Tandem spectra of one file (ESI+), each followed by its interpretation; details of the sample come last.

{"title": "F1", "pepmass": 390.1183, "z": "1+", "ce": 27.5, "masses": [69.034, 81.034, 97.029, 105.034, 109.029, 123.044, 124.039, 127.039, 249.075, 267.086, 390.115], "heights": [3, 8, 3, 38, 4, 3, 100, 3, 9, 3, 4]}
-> The ion is C19H20NO8+. Likely class: Organooxygen compounds.
Peak assignments: 81.034 = C5H5O+; 105.034 = C7H5O+; 124.039 = C6H6NO2+; 249.075 = C13H13O5+; 390.115 = C19H20NO8+ (precursor)

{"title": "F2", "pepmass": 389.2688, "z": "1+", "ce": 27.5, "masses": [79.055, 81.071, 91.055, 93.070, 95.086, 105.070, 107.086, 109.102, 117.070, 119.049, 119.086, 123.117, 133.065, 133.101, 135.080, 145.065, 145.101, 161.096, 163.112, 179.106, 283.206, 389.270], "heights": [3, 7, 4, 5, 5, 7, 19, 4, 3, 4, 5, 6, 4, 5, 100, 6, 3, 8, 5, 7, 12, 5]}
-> The ion is C24H37O4+.
Peak assignments: 81.071 = C6H9+; 93.070 = C7H9+; 95.086 = C7H11+; 105.070 = C8H9+; 107.086 = C8H11+; 109.102 = C8H13+; 119.049 = C8H7O+; 119.086 = C9H11+; 123.117 = C9H15+; 133.101 = C10H13+; 135.080 = C9H11O+; 145.065 = C10H9O+; 161.096 = C11H13O+; 163.112 = C11H15O+; 179.106 = C11H15O2+; 283.206 = C20H27O+; 389.270 = C24H37O4+ (precursor)

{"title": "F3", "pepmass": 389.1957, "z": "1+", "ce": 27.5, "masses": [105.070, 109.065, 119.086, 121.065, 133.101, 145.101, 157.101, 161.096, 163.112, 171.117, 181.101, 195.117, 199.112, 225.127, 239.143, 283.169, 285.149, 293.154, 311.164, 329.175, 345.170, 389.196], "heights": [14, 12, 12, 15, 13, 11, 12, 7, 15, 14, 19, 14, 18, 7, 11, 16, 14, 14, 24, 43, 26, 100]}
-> The ion is C22H29O6+.
Peak assignments: 105.070 = C8H9+; 109.065 = C7H9O+; 119.086 = C9H11+; 121.065 = C8H9O+; 133.101 = C10H13+; 145.101 = C11H13+; 157.101 = C12H13+; 161.096 = C11H13O+; 163.112 = C11H15O+; 171.117 = C13H15+; 181.101 = C14H13+; 195.117 = C15H15+; 199.112 = C14H15O+; 225.127 = C16H17O+; 239.143 = C17H19O+; 283.169 = C19H23O2+; 285.149 = C18H21O3+; 293.154 = C20H21O2+ (loss of C2H8O4); 311.164 = C20H23O3+ (loss of C2H6O3); 329.175 = C20H25O4+ (loss of C2H4O2); 345.170 = C20H25O5+ (loss of C2H4O); 389.196 = C22H29O6+ (precursor)

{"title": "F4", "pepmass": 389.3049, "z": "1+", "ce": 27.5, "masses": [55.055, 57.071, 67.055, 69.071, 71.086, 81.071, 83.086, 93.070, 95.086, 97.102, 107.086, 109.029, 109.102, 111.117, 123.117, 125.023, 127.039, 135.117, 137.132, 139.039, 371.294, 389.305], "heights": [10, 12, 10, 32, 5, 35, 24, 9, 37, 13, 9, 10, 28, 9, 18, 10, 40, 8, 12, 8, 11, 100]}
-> The ion is C25H41O3+. Likely class: Prenol lipids.
Peak assignments: 55.055 = C4H7+; 57.071 = C4H9+; 67.055 = C5H7+; 69.071 = C5H9+; 71.086 = C5H11+; 81.071 = C6H9+; 83.086 = C6H11+; 93.070 = C7H9+; 95.086 = C7H11+; 97.102 = C7H13+; 107.086 = C8H11+; 109.029 = C6H5O2+; 109.102 = C8H13+; 111.117 = C8H15+; 123.117 = C9H15+; 125.023 = C6H5O3+; 127.039 = C6H7O3+; 135.117 = C10H15+; 137.132 = C10H17+; 139.039 = C7H7O3+; 371.294 = C25H39O2+ (loss of H2O); 389.305 = C25H41O3+ (precursor)

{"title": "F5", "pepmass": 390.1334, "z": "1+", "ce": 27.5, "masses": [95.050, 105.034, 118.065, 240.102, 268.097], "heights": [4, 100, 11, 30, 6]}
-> Likely formula C23H19NO5 ([M+H]+, ion C23H20NO5+).
Peak assignments: 105.034 = C7H5O+; 118.065 = C8H8N+; 240.102 = C15H14NO2+; 268.097 = C16H14NO3+

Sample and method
Study organism: Taxus wallichiana var. chinensis
MS platform: Q Exactive
Title: Reference metabolome of Taxus wallichiana var. chinensis, several tissues, redundant spectra removed
